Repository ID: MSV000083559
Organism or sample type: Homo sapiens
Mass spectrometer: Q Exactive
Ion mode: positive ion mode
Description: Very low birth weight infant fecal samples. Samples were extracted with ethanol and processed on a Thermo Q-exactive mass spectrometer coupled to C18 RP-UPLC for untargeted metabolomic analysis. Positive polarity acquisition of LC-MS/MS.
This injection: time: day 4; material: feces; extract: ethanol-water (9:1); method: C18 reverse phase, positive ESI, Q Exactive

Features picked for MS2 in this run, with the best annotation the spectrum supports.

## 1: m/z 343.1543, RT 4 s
(87.044 9) [C4H7O2+] | (89.060 27) | (105.034 69) [C7H5O+] | (133.086 21) | (163.076 100) [C10H11O2+ (C10H12O3 lost)] | (164.079 8) | (327.203 10)
-> Ion formula C20H23O5+; adduct and structure open. Likely class: Benzene and substituted derivatives. Confidence 1.00.

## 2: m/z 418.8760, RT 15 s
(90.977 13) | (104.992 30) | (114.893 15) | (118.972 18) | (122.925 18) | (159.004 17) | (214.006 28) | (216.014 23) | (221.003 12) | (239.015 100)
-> No annotation.

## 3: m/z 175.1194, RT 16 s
(60.056 71) | (70.066 85) [C4H8N+ (C2H7N3O2 lost)] | (116.071 68) [C5H10NO2+ (CH5N3 lost)] | (130.098 24) [C5H12N3O+ (CH3NO lost)] | (133.035 27) | (145.035 11) | (151.045 11) | (158.093 23) [C6H12N3O2+ (NH3 lost)] | (159.077 13) | (175.119 100) [C6H15N4O2+ (precursor)]
-> Tentative: Arginine (C6H14N4O2, [M+H]+), N=C(N)NCCCC(N)C(=O)O, or a close isomer. (Organic acids and derivatives / Carboxylic acids and derivatives)

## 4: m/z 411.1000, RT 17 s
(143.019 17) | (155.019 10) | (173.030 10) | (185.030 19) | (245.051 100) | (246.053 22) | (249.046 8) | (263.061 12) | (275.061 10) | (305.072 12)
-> No confident match or formula.

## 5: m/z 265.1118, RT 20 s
(104.107 4) | (122.071 100) [C6H8N3+ (C6H9NOS lost)] | (123.075 7) | (144.048 26) [C6H10NOS+ (C6H7N3 lost)] | (149.012 4)
-> Ion formula C12H17N4OS+; adduct and structure open. Likely class: Diazines. Confidence 1.00.
